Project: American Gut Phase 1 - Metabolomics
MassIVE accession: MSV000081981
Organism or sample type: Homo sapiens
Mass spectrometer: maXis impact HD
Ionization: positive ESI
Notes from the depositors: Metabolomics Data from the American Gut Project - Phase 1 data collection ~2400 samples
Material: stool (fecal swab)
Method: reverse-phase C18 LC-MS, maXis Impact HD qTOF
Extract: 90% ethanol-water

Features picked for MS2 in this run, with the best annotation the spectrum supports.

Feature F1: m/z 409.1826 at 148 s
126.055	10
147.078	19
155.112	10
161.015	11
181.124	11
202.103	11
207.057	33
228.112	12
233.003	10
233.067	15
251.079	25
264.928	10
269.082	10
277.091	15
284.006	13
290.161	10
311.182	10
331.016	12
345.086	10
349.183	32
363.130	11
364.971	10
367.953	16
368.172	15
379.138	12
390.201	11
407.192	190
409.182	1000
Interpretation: No annotation.

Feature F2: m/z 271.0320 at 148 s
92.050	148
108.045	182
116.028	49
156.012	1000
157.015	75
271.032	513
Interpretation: C9H10N4O2S2, seen as [M+H]+. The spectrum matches sulfamethizole, Cc1nnc(NS(=O)(=O)c2ccc(N)cc2)s1 (MSI level 2).
Annotated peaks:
  m/z 92.050 C6H6N+ (piece *c1ccc(N)cc1)
  m/z 108.045 C6H6NO+ loss of C3H5N3OS2
  m/z 116.028 C3H6N3S+ loss of C6H5NO2S
  m/z 156.012 C6H6NO2S+ (piece *S(=O)(=O)c1ccc(N)cc1)
  m/z 271.032 C9H11N4O2S2+ (precursor)

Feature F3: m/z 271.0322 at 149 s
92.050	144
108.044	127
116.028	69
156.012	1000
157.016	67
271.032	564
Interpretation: [M+H]+ of C9H10N4O2S2: sulfamethizole, Cc1nnc(NS(=O)(=O)c2ccc(N)cc2)s1. Estimated probability 0.94.
Annotated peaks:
  m/z 92.050 C6H6N+ (piece *c1ccc(N)cc1)
  m/z 108.044 C6H6NO+ loss of C3H5N3OS2
  m/z 116.028 C3H6N3S+ loss of C6H5NO2S
  m/z 156.012 C6H6NO2S+ (piece *S(=O)(=O)c1ccc(N)cc1)
  m/z 271.032 C9H11N4O2S2+ (precursor)
Possible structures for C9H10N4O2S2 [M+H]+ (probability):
  sulfamethizole, Cc1nnc(NS(=O)(=O)c2ccc(N)cc2)s1: 94%
  other: 6%

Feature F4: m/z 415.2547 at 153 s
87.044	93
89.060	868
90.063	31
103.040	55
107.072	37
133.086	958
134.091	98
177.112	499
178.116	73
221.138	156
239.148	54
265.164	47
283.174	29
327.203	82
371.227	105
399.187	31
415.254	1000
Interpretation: Level 2: Nonaethylene glycol | C18H38O10 | [M+H]+ | C(COCCOCCOCCO)OCCOCCOCCOCCOCCO.
Annotated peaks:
  m/z 87.044 C4H7O2+
  m/z 89.060 C4H9O2+ (piece *CCOCCO)
  m/z 177.112 C8H17O4+ (piece *CCOCCOCCOCCO)
  m/z 221.138 C10H21O5+ (piece *CCOCCOCCOCCOCCO)
  m/z 239.148 C10H23O6+ (piece *OCCOCCOCCOCCOCCO)
  m/z 371.227 C16H35O9+ loss of C2H4O
  m/z 415.254 C18H39O10+ (precursor)

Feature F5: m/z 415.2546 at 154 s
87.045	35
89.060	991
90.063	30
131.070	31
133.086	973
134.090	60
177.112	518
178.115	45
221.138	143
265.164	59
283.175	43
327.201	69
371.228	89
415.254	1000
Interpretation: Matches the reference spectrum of Nonaethylene glycol. Formula C18H38O10, ion [M+H]+, structure OCCOCCOCCOCCOCCOCCOCCOCCOCCO. Class: Organic oxygen compounds / Organooxygen compounds.
Annotated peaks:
  m/z 87.045 C4H7O2+
  m/z 89.060 C4H9O2+ (piece *CCOCCO)
  m/z 131.070 C6H11O3+
  m/z 177.112 C8H17O4+ (piece *CCOCCOCCOCCO)
  m/z 221.138 C10H21O5+ (piece *CCOCCOCCOCCOCCO)
  m/z 283.175 C12H27O7+ (piece *OCCOCCOCCOCCOCCOCCO)
  m/z 327.201 C14H31O8+ (piece *OCCOCCOCCOCCOCCOCCOCCO)
  m/z 371.228 C16H35O9+ loss of C2H4O
  m/z 415.254 C18H39O10+ (precursor)

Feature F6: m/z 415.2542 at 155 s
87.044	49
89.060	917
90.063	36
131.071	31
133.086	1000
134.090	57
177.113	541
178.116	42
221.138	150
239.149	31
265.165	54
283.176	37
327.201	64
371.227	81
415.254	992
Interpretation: Level 2: Nonaethylene glycol | C18H38O10 | [M+H]+ | OCCOCCOCCOCCOCCOCCOCCOCCOCCO.
Annotated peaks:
  m/z 87.044 C4H7O2+
  m/z 89.060 C4H9O2+ (piece *CCOCCO)
  m/z 131.071 C6H11O3+
  m/z 177.113 C8H17O4+ (piece *CCOCCOCCOCCO)
  m/z 221.138 C10H21O5+ (piece *CCOCCOCCOCCOCCO)
  m/z 239.149 C10H23O6+ (piece *OCCOCCOCCOCCOCCO)
  m/z 265.165 C12H25O6+ (piece *CCOCCOCCOCCOCCOCCO)
  m/z 283.176 C12H27O7+ (piece *OCCOCCOCCOCCOCCOCCO)
  m/z 327.201 C14H31O8+ (piece *OCCOCCOCCOCCOCCOCCOCCO)
  m/z 371.227 C16H35O9+ loss of C2H4O
  m/z 415.254 C18H39O10+ (precursor)

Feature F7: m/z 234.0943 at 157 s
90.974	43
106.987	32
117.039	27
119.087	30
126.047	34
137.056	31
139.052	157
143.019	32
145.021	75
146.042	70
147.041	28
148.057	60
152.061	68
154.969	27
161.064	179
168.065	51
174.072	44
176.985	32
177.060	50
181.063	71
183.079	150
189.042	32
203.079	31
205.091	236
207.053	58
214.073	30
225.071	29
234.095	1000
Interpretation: No annotation.

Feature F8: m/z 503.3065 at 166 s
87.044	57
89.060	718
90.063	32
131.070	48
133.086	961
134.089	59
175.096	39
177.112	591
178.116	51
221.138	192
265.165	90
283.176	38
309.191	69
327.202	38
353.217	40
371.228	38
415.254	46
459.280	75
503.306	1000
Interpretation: [M+H]+ of undecaethylene glycol (C22H46O12); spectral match. OCCOCCOCCOCCOCCOCCOCCOCCOCCOCCOCCO. Class: Organic oxygen compounds > Organooxygen compounds.
Annotated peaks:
  m/z 87.044 C4H7O2+
  m/z 89.060 C4H9O2+ (piece *CCOCCO)
  m/z 131.070 C6H11O3+
  m/z 175.096 C8H15O4+
  m/z 177.112 C8H17O4+ (piece *CCOCCOCCOCCO)
  m/z 221.138 C10H21O5+ (piece *CCOCCOCCOCCOCCO)
  m/z 265.165 C12H25O6+ (piece *CCOCCOCCOCCOCCOCCO)
  m/z 283.176 C12H27O7+ (piece *OCCOCCOCCOCCOCCOCCO)
  m/z 327.202 C14H31O8+ (piece *OCCOCCOCCOCCOCCOCCOCCO)
  m/z 503.306 C22H47O12+ (precursor)

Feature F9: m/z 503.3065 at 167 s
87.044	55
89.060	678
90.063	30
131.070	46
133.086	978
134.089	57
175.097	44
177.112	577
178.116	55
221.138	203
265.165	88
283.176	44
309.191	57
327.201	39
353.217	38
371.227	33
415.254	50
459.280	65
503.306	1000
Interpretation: Neutral formula C22H46O12 ([M+H]+); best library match undecaethylene glycol, SMILES O(CCOCCOCCOCCOCCO)CCOCCOCCOCCOCCOCCO. Class: Organic oxygen compounds / Organooxygen compounds.
Annotated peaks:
  m/z 87.044 C4H7O2+
  m/z 89.060 C4H9O2+ (piece *CCOCCO)
  m/z 131.070 C6H11O3+
  m/z 175.097 C8H15O4+
  m/z 177.112 C8H17O4+ (piece *CCOCCOCCOCCO)
  m/z 221.138 C10H21O5+ (piece *CCOCCOCCOCCOCCO)
  m/z 265.165 C12H25O6+ (piece *CCOCCOCCOCCOCCOCCO)
  m/z 283.176 C12H27O7+ (piece *OCCOCCOCCOCCOCCOCCO)
  m/z 327.201 C14H31O8+ (piece *OCCOCCOCCOCCOCCOCCOCCO)
  m/z 503.306 C22H47O12+ (precursor)

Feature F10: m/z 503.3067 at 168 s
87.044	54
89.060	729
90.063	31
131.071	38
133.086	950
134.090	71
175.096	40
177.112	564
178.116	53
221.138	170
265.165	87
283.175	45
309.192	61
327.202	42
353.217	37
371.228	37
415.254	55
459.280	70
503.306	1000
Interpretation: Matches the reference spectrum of undecaethylene glycol. Formula C22H46O12, ion [M+H]+, structure OCCOCCOCCOCCOCCOCCOCCOCCOCCOCCOCCO. Class: Organic oxygen compounds > Organooxygen compounds.
Annotated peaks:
  m/z 87.044 C4H7O2+
  m/z 89.060 C4H9O2+ (piece *CCOCCO)
  m/z 131.071 C6H11O3+
  m/z 175.096 C8H15O4+
  m/z 177.112 C8H17O4+ (piece *CCOCCOCCOCCO)
  m/z 221.138 C10H21O5+ (piece *CCOCCOCCOCCOCCO)
  m/z 265.165 C12H25O6+ (piece *CCOCCOCCOCCOCCOCCO)
  m/z 283.175 C12H27O7+ (piece *OCCOCCOCCOCCOCCOCCO)
  m/z 327.202 C14H31O8+ (piece *OCCOCCOCCOCCOCCOCCOCCO)
  m/z 503.306 C22H47O12+ (precursor)

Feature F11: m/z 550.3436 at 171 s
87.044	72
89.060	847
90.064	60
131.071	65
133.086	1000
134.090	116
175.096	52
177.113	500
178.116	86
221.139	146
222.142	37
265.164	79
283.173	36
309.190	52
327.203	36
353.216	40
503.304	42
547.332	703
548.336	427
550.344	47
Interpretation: Ion C23H52NO13+, likely [M+NH4]+ of C23H48O13; structure open. Likely class: Organooxygen compounds. Estimated probability 0.99.
Annotated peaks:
  m/z 87.044 C4H7O2+
  m/z 89.060 C4H9O2+
  m/z 131.071 C6H11O3+
  m/z 175.096 C8H15O4+
  m/z 177.113 C8H17O4+
  m/z 221.139 C10H21O5+
  m/z 265.164 C12H25O6+
  m/z 550.344 C23H52NO13+ (precursor)
Possible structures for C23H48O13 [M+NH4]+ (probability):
  OCCOCCOCCOCCOCCOCCOCCOCCOCCOCCOCCOCO (in silico): 6%
  OCCOCCOCCOCCOCCOCCOCCOCCOCCOCCOCC(O)CO (in silico): 5%
  other: 89%

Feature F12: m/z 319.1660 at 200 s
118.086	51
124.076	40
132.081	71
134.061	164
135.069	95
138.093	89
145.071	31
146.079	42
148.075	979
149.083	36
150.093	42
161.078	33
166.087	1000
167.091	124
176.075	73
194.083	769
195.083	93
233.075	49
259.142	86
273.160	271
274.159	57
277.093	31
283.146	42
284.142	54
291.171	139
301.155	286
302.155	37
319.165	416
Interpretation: Ion C17H23N2O4+, likely [M+H]+ of C17H22N2O4; structure open. Estimated probability 0.94.
Annotated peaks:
  m/z 118.086 C5H12NO2+
  m/z 132.081 C9H10N+ loss of C8H13NO4
  m/z 134.061 C8H8NO+ loss of C9H15NO3
  m/z 148.075 C9H10NO+ loss of C8H13NO3
  m/z 166.087 C9H12NO2+ loss of C8H11NO2
  m/z 273.160 C16H21N2O2+ loss of CH2O2
  m/z 291.171 C16H23N2O3+ loss of CO
  m/z 301.155 C17H21N2O3+ loss of H2O
  m/z 319.165 C17H23N2O4+ (precursor)

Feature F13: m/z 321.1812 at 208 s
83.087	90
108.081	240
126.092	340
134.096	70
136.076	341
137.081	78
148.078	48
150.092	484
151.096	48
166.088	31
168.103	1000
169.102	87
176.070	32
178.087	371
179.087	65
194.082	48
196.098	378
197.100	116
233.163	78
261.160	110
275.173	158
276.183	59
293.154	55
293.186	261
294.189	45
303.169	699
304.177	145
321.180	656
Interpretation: Ion C17H25N2O4+, likely [M+H]+ of C17H24N2O4; structure open. Estimated probability 0.90.
Annotated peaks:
  m/z 83.087 C6H11+
  m/z 108.081 C7H10N+
  m/z 126.092 C7H12NO+ loss of C10H13NO3
  m/z 136.076 C8H10NO+ loss of C9H15NO3
  m/z 150.092 C9H12NO+ loss of C8H13NO3
  m/z 168.103 C9H14NO2+ loss of C8H11NO2
  m/z 169.102 C13H13+ loss of C4H12N2O4
  m/z 178.087 C10H12NO2+ loss of C7H13NO2
  m/z 194.082 C10H12NO3+ loss of C7H13NO
  m/z 196.098 C10H14NO3+ loss of C7H11NO
  m/z 261.160 C15H21N2O2+ loss of C2H4O2
  m/z 293.186 C16H25N2O3+ loss of CO
  m/z 321.180 C17H25N2O4+ (precursor)

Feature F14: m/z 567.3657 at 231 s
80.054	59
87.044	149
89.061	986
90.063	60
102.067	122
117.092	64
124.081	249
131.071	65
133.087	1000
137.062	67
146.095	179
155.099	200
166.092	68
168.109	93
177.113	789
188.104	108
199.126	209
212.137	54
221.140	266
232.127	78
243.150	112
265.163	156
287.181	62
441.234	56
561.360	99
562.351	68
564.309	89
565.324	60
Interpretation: Unassigned.

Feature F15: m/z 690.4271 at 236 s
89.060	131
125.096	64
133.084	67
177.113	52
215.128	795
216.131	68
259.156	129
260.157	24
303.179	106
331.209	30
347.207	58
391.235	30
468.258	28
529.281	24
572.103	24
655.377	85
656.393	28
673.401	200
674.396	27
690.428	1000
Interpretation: Ion C31H64NO15+, likely [M+NH4]+ of C31H60O15; structure open. Estimated probability 0.91.
Annotated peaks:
  m/z 89.060 C4H9O2+
  m/z 125.096 C8H13O+
  m/z 177.113 C8H17O4+
  m/z 215.128 C11H19O4+
  m/z 347.207 C17H31O7+
  m/z 673.401 C31H61O15+ loss of NH3
  m/z 690.428 C31H64NO15+ (precursor)
Possible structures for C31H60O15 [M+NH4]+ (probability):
  O=C(O)CCCCCCCC(=O)OCCOCCOCCOCCOCCOCCOCCOCCOCCOCCOCCO (in silico): 19%
  other: 81%

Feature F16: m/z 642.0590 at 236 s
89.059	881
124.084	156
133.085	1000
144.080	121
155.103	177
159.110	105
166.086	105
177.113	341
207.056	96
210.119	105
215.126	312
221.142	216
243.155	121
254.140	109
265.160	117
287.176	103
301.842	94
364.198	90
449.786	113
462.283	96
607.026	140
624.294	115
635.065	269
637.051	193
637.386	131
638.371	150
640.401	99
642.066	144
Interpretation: No confident match or formula.

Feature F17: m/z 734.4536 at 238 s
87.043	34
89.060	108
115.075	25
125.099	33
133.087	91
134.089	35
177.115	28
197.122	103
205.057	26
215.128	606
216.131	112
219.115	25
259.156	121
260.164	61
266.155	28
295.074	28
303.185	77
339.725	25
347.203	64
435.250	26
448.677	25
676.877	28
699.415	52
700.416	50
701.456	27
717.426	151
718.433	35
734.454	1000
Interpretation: Ion C33H68NO16+, likely [M+NH4]+ of C33H64O16; structure open. Estimated probability 0.91.
Annotated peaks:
  m/z 87.043 C4H7O2+
  m/z 89.060 C4H9O2+
  m/z 115.075 C6H11O2+
  m/z 215.128 C11H19O4+
  m/z 260.164 C16H22NO2+
  m/z 717.426 C33H65O16+ loss of NH3
  m/z 734.454 C33H68NO16+ (precursor)
Possible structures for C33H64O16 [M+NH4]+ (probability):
  O=C(O)CCCCCCCC(=O)OCCOCCOCCOCCOCCOCCOCCOCCOCCOCCOCCOCCO (in silico): 19%
  other: 81%

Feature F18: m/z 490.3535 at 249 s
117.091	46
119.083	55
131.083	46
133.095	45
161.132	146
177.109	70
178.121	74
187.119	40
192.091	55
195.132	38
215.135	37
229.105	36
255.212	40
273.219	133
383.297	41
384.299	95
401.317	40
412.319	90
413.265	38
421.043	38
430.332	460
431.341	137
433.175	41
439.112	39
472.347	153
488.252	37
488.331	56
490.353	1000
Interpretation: Ion formula C29H48NO5+; adduct and structure open. Likely class: Steroids and steroid derivatives. Estimated probability 0.93.
Annotated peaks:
  m/z 117.091 C6H13O2+
  m/z 161.132 C12H17+
  m/z 255.212 C19H27+
  m/z 430.332 C27H44NO3+ loss of C2H4O2
  m/z 431.341 C27H45NO3+•
  m/z 490.353 C29H48NO5+ (precursor)

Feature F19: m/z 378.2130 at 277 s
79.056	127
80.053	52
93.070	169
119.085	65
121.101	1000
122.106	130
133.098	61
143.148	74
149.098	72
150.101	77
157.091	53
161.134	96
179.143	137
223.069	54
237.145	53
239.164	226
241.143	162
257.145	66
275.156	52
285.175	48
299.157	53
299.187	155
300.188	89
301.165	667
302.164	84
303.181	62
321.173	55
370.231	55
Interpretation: Ion C17H32NO8+, likely [M+NH4]+ of C17H28O8; structure open. Likely class: Carboxylic acids and derivatives. Estimated probability 0.94.
Annotated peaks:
  m/z 93.070 C7H9+
  m/z 119.085 C9H11+
  m/z 121.101 C9H13+
  m/z 179.143 C12H19O+ loss of C5H13NO7
  m/z 241.143 C13H21O4+ loss of C4H11NO4
  m/z 299.187 C16H27O5+ loss of CH5NO3
  m/z 301.165 C15H25O6+ loss of C2H7NO2
  m/z 303.181 C15H27O6+ loss of C2H5NO2
Possible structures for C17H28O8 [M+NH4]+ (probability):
  [5-acetyloxy-3,3-bis(2-acetyloxyethyl)pentyl] acetate, CC(=O)OCCC(CCOC(C)=O)(CCOC(C)=O)CCOC(C)=O: 14%
  4,6,8-triacetyloxynonan-2-yl acetate, CC(=O)OC(C)CC(CC(CC(C)OC(C)=O)OC(C)=O)OC(C)=O: 11%
  [(2R,3R,4R,5S)-3,4,5-triacetyloxynonan-2-yl] acetate, CCCCC(OC(C)=O)C(OC(C)=O)C(OC(C)=O)C(C)OC(C)=O: 6%
  CC(=O)OCC(CCCCCC(COC(C)=O)OC(C)=O)OC(C)=O (in silico): 3%
  other: 66%

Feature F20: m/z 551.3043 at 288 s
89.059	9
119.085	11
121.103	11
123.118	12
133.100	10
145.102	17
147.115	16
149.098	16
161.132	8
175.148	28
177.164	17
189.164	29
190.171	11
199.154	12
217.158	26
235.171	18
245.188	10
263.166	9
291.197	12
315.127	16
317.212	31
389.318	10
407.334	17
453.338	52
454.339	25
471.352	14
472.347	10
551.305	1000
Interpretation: Ion C30H47O7S+, likely [M+H]+ of C30H46O7S; structure open. Likely class: Prenol lipids. Estimated probability 0.95.
Annotated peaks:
  m/z 119.085 C9H11+
  m/z 145.102 C11H13+
  m/z 161.132 C12H17+
  m/z 175.148 C13H19+
  m/z 177.164 C13H21+
  m/z 189.164 C14H21+
  m/z 217.158 C15H21O+
  m/z 291.197 C18H27O3+
  m/z 315.127 C15H23O5S+
  m/z 317.212 C20H29O3+
  m/z 453.338 C30H45O3+ loss of H2O4S
  m/z 551.305 C30H47O7S+ (precursor)
Possible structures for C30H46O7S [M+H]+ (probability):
  CC1(C(=O)O)CCC2(C)CCC3(C)C(=CC(=O)C4C5(C)CCC(OS(=O)(=O)O)C(C)(C)C5CCC43C)C2C1 (in silico): 20%
  other: 80%

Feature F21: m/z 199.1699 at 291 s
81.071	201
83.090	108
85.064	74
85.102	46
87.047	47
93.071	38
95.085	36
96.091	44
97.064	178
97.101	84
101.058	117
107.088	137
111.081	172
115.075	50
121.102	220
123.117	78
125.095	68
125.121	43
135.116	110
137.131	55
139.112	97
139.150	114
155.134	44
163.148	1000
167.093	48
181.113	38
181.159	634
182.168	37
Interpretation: 5-Dodecanolide, CCCCCCCC1CCCC(=O)O1 or a close isomer (C12H22O2, [M+H]+). Likely class: Lactones. Estimated probability 0.92.
Annotated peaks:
  m/z 81.071 C6H9+ loss of C6H14O2
  m/z 85.064 C5H9O+ loss of C7H14O
  m/z 85.102 C6H13+ loss of C6H10O2
  m/z 97.064 C6H9O+ loss of C6H14O
  m/z 97.101 C7H13+ loss of C5H10O2
  m/z 111.081 C7H11O+ loss of C5H12O
  m/z 115.075 C6H11O2+ loss of C6H12
  m/z 121.102 C9H13+ loss of C3H10O2
  m/z 123.117 C9H15+ loss of C3H8O2
  m/z 139.112 C9H15O+ loss of C3H8O
  m/z 163.148 C12H19+ loss of 2 H2O
  m/z 181.159 C12H21O+ loss of H2O
Possible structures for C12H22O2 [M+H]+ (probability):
  5-Dodecanolide, CCCCCCCC1CCCC(=O)O1: 18%
  7-Hexyloxepan-2-one, CCCCCCC1CCCCC(=O)O1: 7%
  other: 75%

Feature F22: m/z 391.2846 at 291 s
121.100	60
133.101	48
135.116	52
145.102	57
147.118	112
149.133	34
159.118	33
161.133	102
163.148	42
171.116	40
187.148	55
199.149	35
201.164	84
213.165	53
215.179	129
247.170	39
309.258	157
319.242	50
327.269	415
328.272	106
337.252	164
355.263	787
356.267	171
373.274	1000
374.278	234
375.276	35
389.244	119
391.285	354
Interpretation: [M+H]+ of C24H38O4. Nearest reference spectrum 12-Ketolithocholic acid, CC(CCC(=O)O)C1CCC2C3CCC4CC(O)CCC4(C)C3CC(=O)C12C; the fit is partial, so an isomer is as likely. Belongs to Steroids and steroid derivatives.
Annotated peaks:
  m/z 135.116 C10H15+
  m/z 145.102 C11H13+
  m/z 147.118 C11H15+
  m/z 149.133 C11H17+
  m/z 159.118 C12H15+
  m/z 161.133 C12H17+
  m/z 163.148 C12H19+
  m/z 171.116 C13H15+
  m/z 187.148 C14H19+
  m/z 199.149 C15H19+ loss of C9H20O4
  m/z 201.164 C15H21+ loss of C9H18O4
  m/z 215.179 C16H23+ loss of C8H16O4
  m/z 247.170 C16H23O2+ loss of C8H16O2
  m/z 309.258 C23H33+ loss of CH6O4
  m/z 319.242 C24H31+ loss of H8O4
  m/z 327.269 C23H35O+ loss of CH2O2 + H2O
  m/z 337.252 C24H33O+ loss of 3 H2O
  m/z 355.263 C24H35O2+ loss of 2 H2O
  m/z 373.274 C24H37O3+ loss of H2O
  m/z 391.285 C24H39O4+ (precursor)
